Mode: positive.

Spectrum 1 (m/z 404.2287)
123.0804 100 C8H11O+
151.1119 6 C10H15O+
181.1225 11 C11H17O2+
207.1382 6 C13H19O2+
225.1487 17 C13H21O3+
Interpretation: Likely formula C19H30O8 ([M+NH4]+, ion C19H34NO8+). Confidence 0.99. RT 2.5 min.
Ranked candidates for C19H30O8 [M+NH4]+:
- CC1=CC(=O)CC(C)(C)C1C1OC1C(C)OC1OC(CO)C(O)C(O)C1O (in silico) 7%
- CC(=O)CCC1=C(C)C(=O)C(OC2OC(CO)C(O)C(O)C2O)CC1(C)C 6%
- none of these 87%

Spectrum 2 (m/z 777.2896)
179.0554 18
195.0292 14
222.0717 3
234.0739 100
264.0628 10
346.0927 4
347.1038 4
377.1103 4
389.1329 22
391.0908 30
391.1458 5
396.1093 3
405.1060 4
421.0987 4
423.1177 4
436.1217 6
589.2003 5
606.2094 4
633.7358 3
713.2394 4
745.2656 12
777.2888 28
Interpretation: No annotation. RT 2.7 min.

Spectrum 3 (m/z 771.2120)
117.0335 3
145.0284 23 C9H5O2+
147.0440 6 C9H7O2+
177.0547 100 C10H9O3+
283.0598 21 C16H11O5+
309.0742 3
313.0702 36 C17H13O6+
321.0974 6 C16H17O7+
337.0705 15 C19H13O6+
339.1083 3
349.0713 3
361.0709 3
367.0815 9 C20H15O7+
379.0815 6 C21H15O7+
397.0918 6 C21H17O8+
415.1024 9 C21H19O9+
433.1131 8 C21H21O10+
Interpretation: The ion is C37H39O18+. Class: Flavonoids. Confidence 1.00. RT 2.7 min.

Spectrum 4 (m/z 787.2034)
145.0283 24 C9H5O2+
163.0391 100 C9H7O3+
177.0547 87 C10H9O3+
182.0813 26
299.0546 21 C16H11O6+
307.0801 7 C15H15O7+
313.0706 26 C17H13O6+
325.0706 7 C18H13O6+
329.0653 40 C17H13O7+
343.0815 52 C18H15O7+
353.0663 23 C19H13O7+
367.0815 24 C20H15O7+
383.0784 9
395.0758 9 C21H15O8+
397.0906 10 C21H17O8+
409.0931 9 C22H17O8+
413.0876 7 C21H17O9+
427.1019 9 C22H19O9+
431.0971 13 C21H19O10+
445.1135 14 C22H21O10+
449.1097 12 C21H21O11+
463.1247 10 C22H23O11+
Interpretation: Likely formula C37H38O19 ([M+H]+, ion C37H39O19+). Class: Flavonoids. Confidence 0.96. RT 2.5 min.
Ranked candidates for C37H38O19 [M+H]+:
- COc1cc(-c2cc(=O)c3c(O)c(C4OC(CO)C(O)C(O)C4OC4OC(COC(=O)C=Cc5ccc(O)c(O)c5)C(O)C(O)C4O)c(O)cc3o2)ccc1O (in silico) 9%
- COc1cc2oc(-c3ccc(O)c(O)c3)cc(=O)c2c(O)c1C1OC(CO)C(O)C(O)C1OC1OC(COC(=O)C=Cc2ccc(O)c(O)c2)C(O)C(O)C1O (in silico) 6%
- none of these 85%

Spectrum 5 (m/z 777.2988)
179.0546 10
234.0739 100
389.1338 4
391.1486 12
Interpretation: Unknown. RT 2.5 min.

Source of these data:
Sample origin: Cucumis melo
Acquired on: q-exactive
Run details: time: 45 days plant; treatment: untreated seeds (control); material: leaf
Title: Bacterized plants 2 - control and 3610
